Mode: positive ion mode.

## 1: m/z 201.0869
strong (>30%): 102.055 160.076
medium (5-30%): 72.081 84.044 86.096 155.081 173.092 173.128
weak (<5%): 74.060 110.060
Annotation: Composition C8H13N2O4+; not identified further. Likely class: Carboxylic acids and derivatives. Retention time: 147 s.
Assigned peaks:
  173.092: C7H13N2O3+ loss of CO
  155.081: C7H11N2O2+ loss of CH2O2
  110.060: C6H8NO+ loss of C2H5NO3
  102.055: C4H8NO2+ loss of C4H5NO2
  86.096: C5H12N+
  84.044: C4H6NO+
  74.060: C3H8NO+
  72.081: C4H10N+

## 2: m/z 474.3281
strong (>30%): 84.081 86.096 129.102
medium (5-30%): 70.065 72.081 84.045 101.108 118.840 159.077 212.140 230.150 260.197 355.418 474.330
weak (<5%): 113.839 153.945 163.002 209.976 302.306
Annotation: C22H44N5O6+; most likely C22H43N5O6 as [M+H]+. No structure assigned. Likely class: Polypeptides. Retention time: 148 s.
Assigned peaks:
  474.330: precursor
  302.306: C18H40NO2+
  260.197: C12H26N3O3+
  230.150: C10H20N3O3+
  212.140: C10H18N3O2+
  159.077: C6H11N2O3+
  129.102: C6H13N2O+
  101.108: C5H13N2+
  86.096: C5H12N+
  84.081: C5H10N+
  84.045: C4H6NO+
  72.081: C4H10N+
  70.065: C4H8N+

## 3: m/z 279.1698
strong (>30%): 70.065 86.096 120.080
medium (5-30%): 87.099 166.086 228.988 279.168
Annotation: Neutral formula C15H22N2O3 ([M+H]+); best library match H-Leu-Phe-OH, SMILES CC(C)CC(N)C(=O)NC(Cc1ccccc1)C(=O)O. Regioisomers cannot be ruled out by MS2. (Carboxylic acids and derivatives). Retention time: 165 s.
Assigned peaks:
  279.168: precursor
  166.086: C9H12NO2+
  120.080: C8H10N+
  86.096: C5H12N+
  70.065: C4H8N+

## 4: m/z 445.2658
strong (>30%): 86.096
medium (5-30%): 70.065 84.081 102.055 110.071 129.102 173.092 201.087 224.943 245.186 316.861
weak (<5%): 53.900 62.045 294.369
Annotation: C20H37N4O7+; most likely C20H36N4O7 as [M+H]+. No structure assigned. Likely class: Polypeptides. Retention time: 171 s.
Assigned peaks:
  245.186: C12H25N2O3+
  201.087: C8H13N2O4+
  173.092: C7H13N2O3+
  129.102: C6H13N2O+
  110.071: C5H8N3+
  102.055: C4H8NO2+
  86.096: C5H12N+
  84.081: C5H10N+
  70.065: C4H8N+

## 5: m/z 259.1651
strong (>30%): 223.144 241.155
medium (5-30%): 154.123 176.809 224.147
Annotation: Composition C12H23N2O4+; not identified further. Retention time: 185 s.
Candidates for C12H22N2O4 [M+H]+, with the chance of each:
  CN(C)C1=NC2C(CC(C(C)(C)O)C(O)C2O)O1: 0.12
  CCN=C1NC2C(CC(C(C)(C)O)C(O)C2O)O1: 0.07
  CCCN=C1NC2C(CC(C(C)O)C(O)C2O)O1: 0.05
  none of these: 0.76
Assigned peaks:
  241.155: C12H21N2O3+ loss of H2O
  223.144: C12H19N2O2+ loss of 2 H2O
  154.123: C9H16NO+

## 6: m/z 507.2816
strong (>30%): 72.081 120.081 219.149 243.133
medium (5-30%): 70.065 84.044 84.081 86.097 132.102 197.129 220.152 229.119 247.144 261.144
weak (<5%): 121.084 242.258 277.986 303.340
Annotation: C25H39N4O7+; most likely C25H38N4O7 as [M+H]+. No structure assigned. Retention time: 190 s.
Assigned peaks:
  261.144: C11H21N2O5+
  247.144: C14H19N2O2+
  243.133: C11H19N2O4+
  242.258: C14H32N3+
  229.119: C10H17N2O4+
  219.149: C13H19N2O+
  197.129: C10H17N2O2+
  132.102: C6H14NO2+
  120.081: C8H10N+
  86.097: C5H12N+
  84.081: C5H10N+
  84.044: C4H6NO+
  72.081: C4H10N+
  70.065: C4H8N+

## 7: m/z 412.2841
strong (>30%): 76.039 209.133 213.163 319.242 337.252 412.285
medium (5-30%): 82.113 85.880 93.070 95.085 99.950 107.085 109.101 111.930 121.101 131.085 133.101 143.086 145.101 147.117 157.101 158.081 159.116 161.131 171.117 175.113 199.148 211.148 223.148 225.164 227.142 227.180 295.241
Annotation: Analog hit: glycodeoxycholic acid | CC(CCC(=O)NCC(=O)O)C1CCC2C3CCC4CC(O)CCC4(C)C3CC(O)C12C | [M+H-2H2O]+ | delta -2.0157 | -H2. 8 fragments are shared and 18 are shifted. Ion formula C26H38NO3+. The link is tentative. Retention time: 269 s.
Assigned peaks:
  412.285: precursor
  337.252: C24H33O+ loss of C2H5NO2
  319.242: C24H31+ loss of C2H7NO3
  227.180: C17H23+
  227.142: C16H19O+
  225.164: C17H21+
  223.148: C17H19+
  213.163: C16H21+
  211.148: C16H19+
  209.133: C16H17+
  199.148: C15H19+
  171.117: C13H15+
  161.131: C12H17+
  159.116: C12H15+
  158.081: C7H12NO3+
  157.101: C12H13+
  147.117: C11H15+
  145.101: C11H13+
  143.086: C11H11+
  133.101: C10H13+
  131.085: C10H11+
  121.101: C9H13+
  109.101: C8H13+
  107.085: C8H11+
  95.085: C7H11+
  93.070: C7H9+
  76.039: C2H6NO2+

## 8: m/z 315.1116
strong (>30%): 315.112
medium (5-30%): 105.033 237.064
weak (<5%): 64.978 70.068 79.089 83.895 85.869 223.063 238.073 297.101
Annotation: C20H15N2O2+; most likely C20H14N2O2 as [M+H]+. No structure assigned. Likely class: Anthracenes. Retention time: 393 s.
Candidates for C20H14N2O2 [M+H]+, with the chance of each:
  1-amino-4-anilinoanthracene-9,10-dione, Nc1ccc(Nc2ccccc2)c2c1C(=O)c1ccccc1C2=O: 0.48
  none of these: 0.52
Assigned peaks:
  315.112: precursor
  297.101: C20H13N2O+ loss of H2O
  238.073: C14H10N2O2+•
  237.064: C14H9N2O2+ loss of C6H6
  223.063: C14H9NO2+•
  105.033: C7H5O+

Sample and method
Organism or sample type: Rattus
MS platform: Q Exactive
Preparation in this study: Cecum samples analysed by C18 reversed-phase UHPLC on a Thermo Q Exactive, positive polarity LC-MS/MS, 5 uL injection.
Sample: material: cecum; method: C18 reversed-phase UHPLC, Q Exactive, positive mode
Study: SEED - Rat Cecum
